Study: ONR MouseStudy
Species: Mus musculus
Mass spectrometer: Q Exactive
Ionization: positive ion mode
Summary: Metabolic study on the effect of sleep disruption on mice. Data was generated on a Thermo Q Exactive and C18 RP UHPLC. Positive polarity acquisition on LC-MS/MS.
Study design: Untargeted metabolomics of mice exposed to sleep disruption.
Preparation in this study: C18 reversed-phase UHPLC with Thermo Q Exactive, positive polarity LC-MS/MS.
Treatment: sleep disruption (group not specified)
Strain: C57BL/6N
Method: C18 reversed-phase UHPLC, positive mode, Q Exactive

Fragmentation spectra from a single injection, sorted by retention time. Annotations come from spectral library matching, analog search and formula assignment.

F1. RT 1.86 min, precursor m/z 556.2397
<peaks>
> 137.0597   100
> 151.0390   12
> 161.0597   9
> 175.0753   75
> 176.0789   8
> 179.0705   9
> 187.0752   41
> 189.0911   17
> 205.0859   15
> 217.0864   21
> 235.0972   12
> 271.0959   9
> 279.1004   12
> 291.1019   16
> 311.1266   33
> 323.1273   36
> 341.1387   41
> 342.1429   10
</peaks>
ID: COc1cc(C(O)C2COC(c3ccc(OC4OC(CO)C(O)C(O)C4O)c(OC)c3)C2CO)ccc1O or a close isomer (C26H34O12, [M+NH4]+). Likely class: Lignan glycosides. (p = 0.92).
Candidates for C26H34O12 [M+NH4]+, with the chance of each: olivil 4-O-glucopyranoside, COc1cc(CC2(O)COC(c3ccc(OC4OC(CO)C(O)C(O)C4O)c(OC)c3)C2CO)ccc1O 0.08 | COc1cc(C(O)C2COC(c3ccc(OC4OC(CO)C(O)C(O)C4O)c(OC)c3)C2CO)ccc1O 0.08 | Olivil 4'-O-glucoside, COc1cc(C2OCC(O)(Cc3ccc(OC4OC(CO)C(O)C(O)C4O)c(OC)c3)C2CO)ccc1O 0.06 | COc1cc2c(cc1O)CC(O)(CO)C(CO)C2c1ccc(OC2OC(CO)C(O)C(O)C2O)c(OC)c1 0.05 | Tanegoside (Not validated), COc1cc(C2OCC(C(OC3OC(CO)C(O)C(O)C3O)c3ccc(O)c(OC)c3)C2CO)ccc1O 0.04 | none of these 0.69
Peak assignments: m/z 291.1019 C19H15O3+ | m/z 279.1004 C18H15O3+ | m/z 271.0959 C16H15O4+ | m/z 235.0972 C13H15O4+ | m/z 217.0864 C13H13O3+ | m/z 205.0859 C12H13O3+ | m/z 189.0911 C12H13O2+ | m/z 187.0752 C12H11O2+ | m/z 179.0705 C10H11O3+ | m/z 175.0753 C11H11O2+ | m/z 161.0597 C10H9O2+ | m/z 151.0390 C8H7O3+

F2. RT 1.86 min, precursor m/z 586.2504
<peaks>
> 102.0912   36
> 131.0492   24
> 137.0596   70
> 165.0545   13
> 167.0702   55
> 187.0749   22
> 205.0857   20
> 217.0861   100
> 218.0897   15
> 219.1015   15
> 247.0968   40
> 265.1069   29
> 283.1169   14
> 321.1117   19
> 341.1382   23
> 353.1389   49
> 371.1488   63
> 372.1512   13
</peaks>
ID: Ion formula C27H40NO13+; adduct and structure open. Likely class: Lignan glycosides. (p = 1.00).
Peak assignments: m/z 321.1117 C20H17O4+ | m/z 283.1169 C14H19O6+ | m/z 265.1069 C14H17O5+ | m/z 247.0968 C14H15O4+ | m/z 219.1015 C13H15O3+ | m/z 217.0861 C13H13O3+ | m/z 205.0857 C12H13O3+ | m/z 187.0749 C12H11O2+ | m/z 167.0702 C9H11O3+ | m/z 165.0545 C9H9O3+ | m/z 131.0492 C9H7O+

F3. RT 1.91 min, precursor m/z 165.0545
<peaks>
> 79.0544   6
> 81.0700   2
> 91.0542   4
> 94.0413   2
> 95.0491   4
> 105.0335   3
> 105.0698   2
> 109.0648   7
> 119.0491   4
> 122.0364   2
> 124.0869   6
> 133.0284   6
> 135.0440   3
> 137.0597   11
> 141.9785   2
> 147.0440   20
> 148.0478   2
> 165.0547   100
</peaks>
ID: Ion formula C9H9O3+; adduct and structure open. (p = 1.00).
Peak assignments: m/z 165.0547 C9H9O3+ (precursor) | m/z 147.0440 C9H7O2+ (loss of H2O) | m/z 135.0440 C8H7O2+ (loss of CH2O) | m/z 133.0284 C8H5O2+ (loss of CH4O) | m/z 119.0491 C8H7O+ (loss of CH2O2) | m/z 109.0648 C7H9O+ (loss of C2O2) | m/z 105.0335 C7H5O+ (loss of C2H4O2) | m/z 95.0491 C6H7O+ (loss of C3H2O2) | m/z 91.0542 C7H7+ (loss of C2H2O3) | m/z 81.0700 C6H9+ (loss of C3O3) | m/z 79.0544 C6H7+ (loss of C3H2O3)

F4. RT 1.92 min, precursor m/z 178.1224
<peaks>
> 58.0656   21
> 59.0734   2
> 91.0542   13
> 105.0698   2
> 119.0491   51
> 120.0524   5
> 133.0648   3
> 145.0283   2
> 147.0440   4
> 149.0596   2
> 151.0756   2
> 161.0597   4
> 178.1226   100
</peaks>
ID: Ion formula C11H16NO+; adduct and structure open. (p = 1.00).
Candidates for C11H16NO [M]+, with the chance of each: (2-formylphenyl)methyl-trimethylazanium, C[N+](C)(C)Cc1ccccc1C=O 0.16 | trimethyl(phenacyl)azanium, C[N+](C)(C)CC(=O)c1ccccc1 0.09 | (3-formylphenyl)methyl-trimethylazanium, C[N+](C)(C)Cc1cccc(C=O)c1 0.06 | none of these 0.69
Peak assignments: m/z 178.1226 C11H16NO+ (precursor) | m/z 133.0648 C9H9O+ (loss of C2H7N) | m/z 119.0491 C8H7O+ (loss of C3H9N) | m/z 91.0542 C7H7+ (loss of C4H9NO) | m/z 58.0656 C3H8N+

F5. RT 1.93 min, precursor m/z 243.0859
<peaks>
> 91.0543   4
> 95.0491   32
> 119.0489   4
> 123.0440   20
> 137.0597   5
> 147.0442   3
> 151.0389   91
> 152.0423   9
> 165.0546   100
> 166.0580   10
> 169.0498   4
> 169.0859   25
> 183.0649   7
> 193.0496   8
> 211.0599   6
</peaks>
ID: Ion C11H15O6+, likely [M+H]+ of C11H14O6; structure open. (p = 0.99).
Peak assignments: m/z 211.0599 C10H11O5+ (loss of CH4O) | m/z 193.0496 C10H9O4+ (loss of CH6O2) | m/z 183.0649 C9H11O4+ (loss of C2H4O2) | m/z 169.0859 C9H13O3+ (loss of C2H2O3) | m/z 165.0546 C9H9O3+ (loss of C2H6O3) | m/z 151.0389 C8H7O3+ (loss of C3H8O3) | m/z 123.0440 C7H7O2+ | m/z 95.0491 C6H7O+

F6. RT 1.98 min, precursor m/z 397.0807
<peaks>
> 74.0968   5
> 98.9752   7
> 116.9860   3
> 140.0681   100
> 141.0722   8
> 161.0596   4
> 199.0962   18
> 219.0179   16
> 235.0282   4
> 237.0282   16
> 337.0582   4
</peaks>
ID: No annotation.

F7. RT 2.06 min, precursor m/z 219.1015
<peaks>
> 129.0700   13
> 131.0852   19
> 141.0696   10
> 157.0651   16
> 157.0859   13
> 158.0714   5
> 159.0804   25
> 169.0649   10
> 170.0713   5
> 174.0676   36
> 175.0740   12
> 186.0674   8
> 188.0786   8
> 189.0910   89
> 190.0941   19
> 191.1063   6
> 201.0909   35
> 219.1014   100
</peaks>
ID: Ion formula C13H15O3+; adduct and structure open. (p = 1.00).
Peak assignments: m/z 219.1014 C13H15O3+ (precursor) | m/z 201.0909 C13H13O2+ (loss of H2O) | m/z 191.1063 C12H15O2+ (loss of CO) | m/z 189.0910 C12H13O2+ (loss of CH2O) | m/z 174.0676 C11H10O2+• | m/z 169.0649 C12H9O+ (loss of CH6O2) | m/z 159.0804 C11H11O+ (loss of C2H4O2) | m/z 157.0651 C11H9O+ (loss of C2H6O2) | m/z 141.0696 C11H9+ (loss of C2H6O3) | m/z 131.0852 C10H11+ (loss of C3H4O3) | m/z 129.0700 C10H9+ (loss of C3H6O3)

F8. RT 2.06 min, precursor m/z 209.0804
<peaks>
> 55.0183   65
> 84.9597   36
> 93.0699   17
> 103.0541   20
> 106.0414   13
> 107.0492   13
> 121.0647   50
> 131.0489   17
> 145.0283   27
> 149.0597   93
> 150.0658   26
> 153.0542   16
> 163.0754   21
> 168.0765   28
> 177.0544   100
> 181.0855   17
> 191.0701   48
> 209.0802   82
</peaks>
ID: C11H12O4, [M+H]+: Sinapaldehyde or an isomer (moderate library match). c1c(C=CC=O)cc(OC)c(O)c1OC. Class: Benzenoids / Phenols.
Peak assignments: m/z 209.0802 C11H13O4+ (precursor) | m/z 191.0701 C11H11O3+ (loss of H2O) | m/z 177.0544 C10H9O3+ (loss of CH4O) | m/z 153.0542 C8H9O3+ (loss of C3H4O) | m/z 149.0597 C9H9O2+ (loss of C2H4O2) | m/z 145.0283 C9H5O2+ (loss of C2H8O2) | m/z 131.0489 C9H7O+ (loss of C2H6O3) | m/z 121.0647 C8H9O+ (loss of C3H4O3) | m/z 107.0492 C7H7O+ | m/z 103.0541 C8H7+ | m/z 93.0699 C7H9+ | m/z 55.0183 C3H3O+

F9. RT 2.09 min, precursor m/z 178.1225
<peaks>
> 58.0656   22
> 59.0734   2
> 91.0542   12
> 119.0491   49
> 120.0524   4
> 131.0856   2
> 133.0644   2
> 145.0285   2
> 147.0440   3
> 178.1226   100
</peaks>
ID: Ion formula C11H16NO+; adduct and structure open. (p = 1.00).
Candidates for C11H16NO [M]+, with the chance of each: (3-formylphenyl)methyl-trimethylazanium, C[N+](C)(C)Cc1cccc(C=O)c1 0.34 | (2-formylphenyl)methyl-trimethylazanium, C[N+](C)(C)Cc1ccccc1C=O 0.27 | trimethyl(phenacyl)azanium, C[N+](C)(C)CC(=O)c1ccccc1 0.16 | (4-formylphenyl)methyl-trimethylazanium, C[N+](C)(C)Cc1ccc(C=O)cc1 0.04 | none of these 0.19
Peak assignments: m/z 178.1226 C11H16NO+ (precursor) | m/z 119.0491 C8H7O+ (loss of C3H9N) | m/z 91.0542 C7H7+ (loss of C4H9NO) | m/z 58.0656 C3H8N+

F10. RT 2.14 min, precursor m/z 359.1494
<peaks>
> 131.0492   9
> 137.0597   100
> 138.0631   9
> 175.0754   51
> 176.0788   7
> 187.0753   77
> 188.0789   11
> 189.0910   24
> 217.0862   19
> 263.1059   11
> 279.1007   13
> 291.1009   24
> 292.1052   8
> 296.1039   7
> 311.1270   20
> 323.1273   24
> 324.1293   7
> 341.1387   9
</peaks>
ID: Level 3: C20H22O6 | [M+H]+ | pinoresinol or isomer | O(C)c1cc(C2OCC3C(c4ccc(O)c(OC)c4)OCC23)ccc1O. Compound class: Lignans, neolignans and related compounds > Furanoid lignans.
Peak assignments: m/z 341.1387 C20H21O5+ (loss of H2O) | m/z 323.1273 C20H19O4+ (loss of 2 H2O) | m/z 311.1270 C19H19O4+ (loss of CH4O2) | m/z 291.1009 C19H15O3+ (loss of CH8O3) | m/z 279.1007 C18H15O3+ (loss of C2H8O3) | m/z 263.1059 C18H15O2+ (loss of C2H8O4) | m/z 217.0862 C13H13O3+ | m/z 189.0910 C12H13O2+ | m/z 187.0753 C12H11O2+ | m/z 175.0754 C11H11O2+

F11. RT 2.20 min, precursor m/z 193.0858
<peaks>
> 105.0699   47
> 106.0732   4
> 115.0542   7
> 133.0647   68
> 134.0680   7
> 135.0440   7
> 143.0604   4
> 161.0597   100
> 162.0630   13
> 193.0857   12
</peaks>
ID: Ion formula C11H13O3+; adduct and structure open. Likely class: Phenols. (p = 1.00).
Peak assignments: m/z 193.0857 C11H13O3+ (precursor) | m/z 161.0597 C10H9O2+ (loss of CH4O) | m/z 135.0440 C8H7O2+ (loss of C3H6O) | m/z 133.0647 C9H9O+ (loss of C2H4O2) | m/z 115.0542 C9H7+ (loss of C2H6O3) | m/z 105.0699 C8H9+ (loss of C3H4O3)

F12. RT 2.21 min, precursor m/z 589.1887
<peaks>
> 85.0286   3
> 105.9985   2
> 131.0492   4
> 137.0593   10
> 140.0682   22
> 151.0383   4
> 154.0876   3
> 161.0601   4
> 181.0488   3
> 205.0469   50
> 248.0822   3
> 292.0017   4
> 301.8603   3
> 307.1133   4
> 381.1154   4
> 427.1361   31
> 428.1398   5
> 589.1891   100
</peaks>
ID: Ion C27H34NaO13+, likely [M+Na]+ of C27H34O13; structure open. Likely class: Lignan glycosides. (p = 0.97).
Peak assignments: m/z 589.1891 C27H34NaO13+ (precursor) | m/z 427.1361 C21H24NaO8+ | m/z 381.1154 C16H22NaO9+ | m/z 307.1133 C23H15O+ | m/z 205.0469 C9H10NaO4+ | m/z 181.0488 C9H9O4+ | m/z 161.0601 C10H9O2+ | m/z 151.0383 C8H7O3+ | m/z 131.0492 C9H7O+ | m/z 85.0286 C4H5O2+
